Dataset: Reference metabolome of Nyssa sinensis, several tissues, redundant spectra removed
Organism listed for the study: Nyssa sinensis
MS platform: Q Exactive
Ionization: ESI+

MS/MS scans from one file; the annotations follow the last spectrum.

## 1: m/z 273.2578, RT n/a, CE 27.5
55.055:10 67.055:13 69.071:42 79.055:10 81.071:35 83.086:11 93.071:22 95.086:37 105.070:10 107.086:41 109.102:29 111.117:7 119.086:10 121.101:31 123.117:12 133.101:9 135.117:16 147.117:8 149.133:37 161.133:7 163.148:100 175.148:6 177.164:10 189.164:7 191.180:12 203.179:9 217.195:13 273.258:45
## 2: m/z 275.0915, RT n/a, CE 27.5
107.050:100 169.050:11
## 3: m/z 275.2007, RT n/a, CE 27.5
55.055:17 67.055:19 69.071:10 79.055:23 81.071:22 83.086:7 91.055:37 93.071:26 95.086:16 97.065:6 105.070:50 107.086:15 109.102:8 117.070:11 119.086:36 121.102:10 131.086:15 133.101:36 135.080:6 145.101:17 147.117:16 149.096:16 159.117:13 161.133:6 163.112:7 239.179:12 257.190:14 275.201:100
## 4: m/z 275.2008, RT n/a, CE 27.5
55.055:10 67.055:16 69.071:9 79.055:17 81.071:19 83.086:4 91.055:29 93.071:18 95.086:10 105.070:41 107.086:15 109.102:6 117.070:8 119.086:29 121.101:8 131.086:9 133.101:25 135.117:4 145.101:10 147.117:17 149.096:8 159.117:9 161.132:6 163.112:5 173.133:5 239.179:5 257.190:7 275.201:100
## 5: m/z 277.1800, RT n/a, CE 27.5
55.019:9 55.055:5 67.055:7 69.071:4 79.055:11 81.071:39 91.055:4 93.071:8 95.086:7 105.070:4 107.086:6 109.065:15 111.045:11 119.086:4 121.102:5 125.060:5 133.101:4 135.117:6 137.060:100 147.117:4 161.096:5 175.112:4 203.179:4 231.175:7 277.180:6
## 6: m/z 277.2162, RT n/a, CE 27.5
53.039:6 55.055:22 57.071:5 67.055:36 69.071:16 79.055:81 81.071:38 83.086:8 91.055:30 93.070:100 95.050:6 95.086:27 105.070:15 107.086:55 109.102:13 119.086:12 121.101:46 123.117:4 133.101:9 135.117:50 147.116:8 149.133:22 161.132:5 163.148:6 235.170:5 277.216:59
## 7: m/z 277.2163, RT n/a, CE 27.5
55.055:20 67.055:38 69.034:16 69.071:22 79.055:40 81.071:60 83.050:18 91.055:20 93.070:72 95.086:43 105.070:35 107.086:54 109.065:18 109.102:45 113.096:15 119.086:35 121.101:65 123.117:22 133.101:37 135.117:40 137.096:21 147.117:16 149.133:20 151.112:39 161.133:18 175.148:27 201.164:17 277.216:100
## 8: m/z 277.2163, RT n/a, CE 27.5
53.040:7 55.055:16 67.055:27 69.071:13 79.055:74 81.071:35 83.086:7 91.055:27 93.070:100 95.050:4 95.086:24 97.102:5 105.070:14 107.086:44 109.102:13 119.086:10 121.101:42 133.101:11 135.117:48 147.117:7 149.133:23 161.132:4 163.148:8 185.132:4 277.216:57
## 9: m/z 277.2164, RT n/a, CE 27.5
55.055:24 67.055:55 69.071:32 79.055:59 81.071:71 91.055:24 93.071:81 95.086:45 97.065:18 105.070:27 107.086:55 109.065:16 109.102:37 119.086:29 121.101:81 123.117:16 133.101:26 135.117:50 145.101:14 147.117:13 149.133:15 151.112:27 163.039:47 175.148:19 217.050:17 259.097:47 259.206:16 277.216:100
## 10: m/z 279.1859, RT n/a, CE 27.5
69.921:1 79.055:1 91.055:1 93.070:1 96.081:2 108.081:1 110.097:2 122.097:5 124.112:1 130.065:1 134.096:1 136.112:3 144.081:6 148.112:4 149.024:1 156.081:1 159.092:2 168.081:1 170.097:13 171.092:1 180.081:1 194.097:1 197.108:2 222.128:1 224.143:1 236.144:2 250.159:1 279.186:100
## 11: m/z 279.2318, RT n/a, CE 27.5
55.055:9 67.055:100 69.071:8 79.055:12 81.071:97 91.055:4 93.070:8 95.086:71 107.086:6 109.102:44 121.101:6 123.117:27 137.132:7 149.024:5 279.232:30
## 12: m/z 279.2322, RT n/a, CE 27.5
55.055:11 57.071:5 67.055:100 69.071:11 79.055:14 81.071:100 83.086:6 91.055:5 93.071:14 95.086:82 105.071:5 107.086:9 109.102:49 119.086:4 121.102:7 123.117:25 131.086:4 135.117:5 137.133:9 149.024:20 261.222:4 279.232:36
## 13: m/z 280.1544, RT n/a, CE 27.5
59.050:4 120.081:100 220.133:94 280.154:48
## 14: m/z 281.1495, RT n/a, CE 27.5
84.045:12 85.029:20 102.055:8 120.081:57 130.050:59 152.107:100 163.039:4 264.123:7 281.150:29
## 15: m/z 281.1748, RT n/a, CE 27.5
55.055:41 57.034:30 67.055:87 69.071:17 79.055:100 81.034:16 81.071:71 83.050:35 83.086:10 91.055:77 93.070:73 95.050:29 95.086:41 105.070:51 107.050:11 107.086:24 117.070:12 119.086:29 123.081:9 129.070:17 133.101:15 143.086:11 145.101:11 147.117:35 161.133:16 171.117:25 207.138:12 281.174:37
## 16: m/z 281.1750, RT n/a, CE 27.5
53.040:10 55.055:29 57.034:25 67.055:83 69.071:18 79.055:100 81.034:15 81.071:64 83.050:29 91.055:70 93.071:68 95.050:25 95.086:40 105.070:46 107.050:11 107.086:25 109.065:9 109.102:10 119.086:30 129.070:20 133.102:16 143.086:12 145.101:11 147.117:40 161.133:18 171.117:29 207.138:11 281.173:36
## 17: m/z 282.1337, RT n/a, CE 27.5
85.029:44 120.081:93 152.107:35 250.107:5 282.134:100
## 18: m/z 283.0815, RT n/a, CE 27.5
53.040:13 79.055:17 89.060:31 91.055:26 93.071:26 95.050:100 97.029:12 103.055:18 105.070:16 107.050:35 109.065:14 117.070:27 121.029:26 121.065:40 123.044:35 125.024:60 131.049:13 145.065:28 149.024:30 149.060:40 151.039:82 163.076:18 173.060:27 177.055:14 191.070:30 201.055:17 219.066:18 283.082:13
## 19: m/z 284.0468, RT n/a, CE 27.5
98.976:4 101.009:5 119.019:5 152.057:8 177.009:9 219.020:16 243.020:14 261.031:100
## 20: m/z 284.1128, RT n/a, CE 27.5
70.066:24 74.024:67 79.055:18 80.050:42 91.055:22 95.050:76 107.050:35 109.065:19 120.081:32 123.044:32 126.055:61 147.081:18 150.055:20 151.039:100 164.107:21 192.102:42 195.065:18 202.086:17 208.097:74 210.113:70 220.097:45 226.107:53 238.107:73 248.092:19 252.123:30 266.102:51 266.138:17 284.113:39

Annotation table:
1 (273.2578): Ion formula C20H33+; adduct and structure open. Estimated probability 1.00.
Peaks:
  273.258 precursor
  217.195 C16H25+
  203.179 C15H23+
  191.180 C14H23+
  189.164 C14H21+
  177.164 C13H21+
  175.148 C13H19+
  163.148 C12H19+
  161.133 C12H17+
  149.133 C11H17+
  147.117 C11H15+
  135.117 C10H15+
  133.101 C10H13+
  123.117 C9H15+
  121.101 C9H13+
  119.086 C9H11+
  111.117 C8H15+
  109.102 C8H13+
  107.086 C8H11+
  105.070 C8H9+
  95.086 C7H11+
  93.071 C7H9+
  83.086 C6H11+
  81.071 C6H9+
  79.055 C6H7+
  69.071 C5H9+
  67.055 C5H7+
  55.055 C4H7+
2 (275.0915): C15H14O5, seen as [M+H]+; assigned to phloretin, O=C(CCc1ccc(O)cc1)c1c(O)cc(O)cc1O. Likely class: Linear 1,3-diarylpropanoids. Estimated probability 0.93.
Peaks:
  169.050 C8H9O4+ (piece *CC(=O)c1c(O)cc(O)cc1O)
  107.050 C7H7O+ hydroxybenzyl
Ranked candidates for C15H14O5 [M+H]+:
  phloretin, O=C(CCc1ccc(O)cc1)c1c(O)cc(O)cc1O 0.93
  not listed 0.07
3 (275.2007): Ion formula C18H27O2+; adduct and structure open. Likely class: Fatty Acyls. Estimated probability 1.00.
Peaks:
  275.201 precursor
  257.190 C18H25O+
  239.179 C18H23+
  163.112 C11H15O+
  161.133 C12H17+
  159.117 C12H15+
  149.096 C10H13O+
  147.117 C11H15+
  145.101 C11H13+
  135.080 C9H11O+
  133.101 C10H13+
  131.086 C10H11+
  121.102 C9H13+
  119.086 C9H11+
  117.070 C9H9+
  109.102 C8H13+
  107.086 C8H11+
  105.070 C8H9+
  97.065 C6H9O+
  95.086 C7H11+
  93.071 C7H9+
  91.055 C7H7+
  83.086 C6H11+
  81.071 C6H9+
  79.055 C6H7+
  69.071 C5H9+
  67.055 C5H7+
  55.055 C4H7+
4 (275.2008): Ion formula C18H27O2+; adduct and structure open. Likely class: Fatty Acyls.
Peaks:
  275.201 precursor
  257.190 C18H25O+
  239.179 C18H23+
  173.133 C13H17+
  163.112 C11H15O+
  161.132 C12H17+
  159.117 C12H15+
  149.096 C10H13O+
  147.117 C11H15+
  145.101 C11H13+
  135.117 C10H15+
  133.101 C10H13+
  131.086 C10H11+
  121.101 C9H13+
  119.086 C9H11+
  117.070 C9H9+
  109.102 C8H13+
  107.086 C8H11+
  105.070 C8H9+
  95.086 C7H11+
  93.071 C7H9+
  91.055 C7H7+
  83.086 C6H11+
  81.071 C6H9+
  79.055 C6H7+
  69.071 C5H9+
  67.055 C5H7+
  55.055 C4H7+
5 (277.1800): Ion formula C17H25O3+; adduct and structure open.
Peaks:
  277.180 precursor
  231.175 C16H23O+
  203.179 C15H23+
  175.112 C12H15O+
  161.096 C11H13O+
  147.117 C11H15+
  137.060 C8H9O2+
  135.117 C10H15+
  133.101 C10H13+
  125.060 C7H9O2+
  121.102 C9H13+
  119.086 C9H11+
  111.045 C6H7O2+
  109.065 C7H9O+
  107.086 C8H11+
  105.070 C8H9+
  95.086 C7H11+
  93.071 C7H9+
  91.055 C7H7+
  81.071 C6H9+
  79.055 C6H7+
  69.071 C5H9+
  67.055 C5H7+
  55.055 C4H7+
  55.019 C3H3O+
6 (277.2162): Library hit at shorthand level: FA 18:3;O | C18H30O3 | [M+H-H2O]+. Only the carbons, unsaturation and extra oxygens of the chain are known. Compound class: fatty acid.
Peaks:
  277.216 precursor
  235.170 C15H23O2+
  163.148 C12H19+
  161.132 C12H17+
  149.133 C11H17+
  147.116 C11H15+
  135.117 C10H15+
  133.101 C10H13+
  123.117 C9H15+
  121.101 C9H13+
  119.086 C9H11+
  109.102 C8H13+
  107.086 C8H11+
  105.070 C8H9+
  95.086 C7H11+
  95.050 C6H7O+
  93.070 C7H9+
  91.055 C7H7+
  83.086 C6H11+
  81.071 C6H9+
  79.055 C6H7+
  69.071 C5H9+
  67.055 C5H7+
  57.071 C4H9+
  55.055 C4H7+
7 (277.2163): Ion formula C18H29O2+; adduct and structure open.
Peaks:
  277.216 precursor
  201.164 C15H21+
  175.148 C13H19+
  161.133 C12H17+
  151.112 C10H15O+
  149.133 C11H17+
  147.117 C11H15+
  137.096 C9H13O+
  135.117 C10H15+
  133.101 C10H13+
  123.117 C9H15+
  121.101 C9H13+
  119.086 C9H11+
  113.096 C7H13O+
  109.102 C8H13+
  109.065 C7H9O+
  107.086 C8H11+
  105.070 C8H9+
  95.086 C7H11+
  93.070 C7H9+
  91.055 C7H7+
  83.050 C5H7O+
  81.071 C6H9+
  79.055 C6H7+
  69.071 C5H9+
  69.034 C4H5O+
  67.055 C5H7+
  55.055 C4H7+
8 (277.2163): Lipid FA 18:3;O (C18H30O3, [M+H-H2O]+), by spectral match.
Peaks:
  277.216 precursor
  163.148 C12H19+
  161.132 C12H17+
  149.133 C11H17+
  147.117 C11H15+
  135.117 C10H15+
  133.101 C10H13+
  121.101 C9H13+
  119.086 C9H11+
  109.102 C8H13+
  107.086 C8H11+
  105.070 C8H9+
  97.102 C7H13+
  95.086 C7H11+
  95.050 C6H7O+
  93.070 C7H9+
  91.055 C7H7+
  83.086 C6H11+
  81.071 C6H9+
  79.055 C6H7+
  69.071 C5H9+
  67.055 C5H7+
  55.055 C4H7+
9 (277.2164): Ion formula C18H29O2+; adduct and structure open.
Peaks:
  277.216 precursor
  259.206 C18H27O+
  175.148 C13H19+
  151.112 C10H15O+
  149.133 C11H17+
  147.117 C11H15+
  145.101 C11H13+
  135.117 C10H15+
  133.101 C10H13+
  123.117 C9H15+
  121.101 C9H13+
  119.086 C9H11+
  109.102 C8H13+
  109.065 C7H9O+
  107.086 C8H11+
  105.070 C8H9+
  97.065 C6H9O+
  95.086 C7H11+
  93.071 C7H9+
  91.055 C7H7+
  81.071 C6H9+
  79.055 C6H7+
  69.071 C5H9+
  67.055 C5H7+
  55.055 C4H7+
10 (279.1859): Likely formula C19H22N2 ([M+H]+, ion C19H23N2+).
Peaks:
  279.186 precursor
  250.159 C18H20N+
  236.144 C17H18N+
  224.143 C16H18N+
  222.128 C16H16N+
  197.108 C13H13N2+
  194.097 C14H12N+
  180.081 C13H10N+
  171.092 C11H11N2+
  170.097 C12H12N+
  168.081 C12H10N+
  159.092 C10H11N2+
  156.081 C11H10N+
  148.112 C10H14N+
  144.081 C10H10N+
  136.112 C9H14N+
  134.096 C9H12N+
  130.065 C9H8N+
  124.112 C8H14N+
  122.097 C8H12N+
  110.097 C7H12N+
  108.081 C7H10N+
  96.081 C6H10N+
  93.070 C7H9+
  91.055 C7H7+
  79.055 C6H7+
Ranked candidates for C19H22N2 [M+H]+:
  CCC1=CC2CC3c4[nH]c5ccccc5c4CCN(C2)C13 0.05
  CCC12C=CCN(CCc3c([nH]c4ccccc34)C=C1)C2 0.04
  Pericine, C=C1c2[nH]c3ccccc3c2CCN2CCC1C(=CC)C2 0.03
  not listed 0.88
11 (279.2318): Ion formula C18H31O2+; adduct and structure open. Likely class: Fatty Acyls. Estimated probability 1.00.
Peaks:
  279.232 precursor
  137.132 C10H17+
  123.117 C9H15+
  121.101 C9H13+
  109.102 C8H13+
  107.086 C8H11+
  95.086 C7H11+
  93.070 C7H9+
  91.055 C7H7+
  81.071 C6H9+
  79.055 C6H7+
  69.071 C5H9+
  67.055 C5H7+
  55.055 C4H7+
12 (279.2322): Ion formula C18H31O2+; adduct and structure open. Likely class: Fatty Acyls.
Peaks:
  279.232 precursor
  261.222 C18H29O+
  137.133 C10H17+
  135.117 C10H15+
  131.086 C10H11+
  123.117 C9H15+
  121.102 C9H13+
  119.086 C9H11+
  109.102 C8H13+
  107.086 C8H11+
  105.071 C8H9+
  95.086 C7H11+
  93.071 C7H9+
  91.055 C7H7+
  83.086 C6H11+
  81.071 C6H9+
  79.055 C6H7+
  69.071 C5H9+
  67.055 C5H7+
  57.071 C4H9+
  55.055 C4H7+
13 (280.1544): Ion formula C15H22NO4+; adduct and structure open. Estimated probability 1.00.
Peaks:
  280.154 precursor
  220.133 C13H18NO2+
  120.081 C8H10N+
  59.050 C3H7O+
14 (281.1495): Likely formula C14H20N2O4 ([M+H]+, ion C14H21N2O4+).
Peaks:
  281.150 precursor
  264.123 C14H18NO4+
  163.039 C9H7O3+
  152.107 C9H14NO+
  130.050 C5H8NO3+
  120.081 C8H10N+
  102.055 C4H8NO2+
  85.029 C4H5O2+
  84.045 C4H6NO+
15 (281.1748): Ion formula C16H25O4+; adduct and structure open. Estimated probability 1.00.
Peaks:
  281.174 precursor
  207.138 C13H19O2+
  171.117 C13H15+
  161.133 C12H17+
  147.117 C11H15+
  145.101 C11H13+
  143.086 C11H11+
  133.101 C10H13+
  129.070 C10H9+
  123.081 C8H11O+
  119.086 C9H11+
  117.070 C9H9+
  107.086 C8H11+
  107.050 C7H7O+
  105.070 C8H9+
  95.086 C7H11+
  95.050 C6H7O+
  93.070 C7H9+
  91.055 C7H7+
  83.086 C6H11+
  83.050 C5H7O+
  81.071 C6H9+
  81.034 C5H5O+
  79.055 C6H7+
  69.071 C5H9+
  67.055 C5H7+
  57.034 C3H5O+
  55.055 C4H7+
16 (281.1750): Ion formula C16H25O4+; adduct and structure open. Estimated probability 1.00.
Peaks:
  281.173 precursor
  207.138 C13H19O2+
  171.117 C13H15+
  161.133 C12H17+
  147.117 C11H15+
  145.101 C11H13+
  143.086 C11H11+
  133.102 C10H13+
  129.070 C10H9+
  119.086 C9H11+
  109.102 C8H13+
  109.065 C7H9O+
  107.086 C8H11+
  107.050 C7H7O+
  105.070 C8H9+
  95.086 C7H11+
  95.050 C6H7O+
  93.071 C7H9+
  91.055 C7H7+
  83.050 C5H7O+
  81.071 C6H9+
  81.034 C5H5O+
  79.055 C6H7+
  69.071 C5H9+
  67.055 C5H7+
  57.034 C3H5O+
  55.055 C4H7+
  53.040 C4H5+
17 (282.1337): Likely formula C14H19NO5 ([M+H]+, ion C14H20NO5+). Estimated probability 0.70.
Peaks:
  282.134 precursor
  250.107 C13H16NO4+
  152.107 C9H14NO+
  120.081 C8H10N+
  85.029 C4H5O2+
18 (283.0815): Likely formula C13H14O7 ([M+H]+, ion C13H15O7+).
Peaks:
  283.082 precursor
  219.066 C12H11O4+
  201.055 C12H9O3+
  191.070 C11H11O3+
  177.055 C10H9O3+
  173.060 C11H9O2+
  163.076 C10H11O2+
  151.039 C8H7O3+
  149.060 C9H9O2+
  149.024 C8H5O3+
  145.065 C10H9O+
  131.049 C9H7O+
  125.024 C6H5O3+
  123.044 C7H7O2+
  121.065 C8H9O+
  121.029 C7H5O2+
  117.070 C9H9+
  109.065 C7H9O+
  107.050 C7H7O+
  105.070 C8H9+
  103.055 C8H7+
  97.029 C5H5O2+
  95.050 C6H7O+
  93.071 C7H9+
  91.055 C7H7+
  89.060 C4H9O2+
  79.055 C6H7+
  53.040 C4H5+
19 (284.0468): Unknown.
20 (284.1128): Likely formula C13H17NO6 ([M+H]+, ion C13H18NO6+).
Peaks:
  284.113 precursor
  266.102 C13H16NO5+
  248.092 C13H14NO4+
  238.107 C12H16NO4+
  226.107 C11H16NO4+
  220.097 C12H14NO3+
  210.113 C11H16NO3+
  208.097 C11H14NO3+
  202.086 C12H12NO2+
  195.065 C10H11O4+
  192.102 C11H14NO2+
  164.107 C10H14NO+
  151.039 C8H7O3+
  150.055 C8H8NO2+
  147.081 C10H11O+
  126.055 C6H8NO2+
  123.044 C7H7O2+
  120.081 C8H10N+
  109.065 C7H9O+
  107.050 C7H7O+
  95.050 C6H7O+
  91.055 C7H7+
  80.050 C5H6N+
  79.055 C6H7+
  74.024 C2H4NO2+
  70.066 C4H8N+
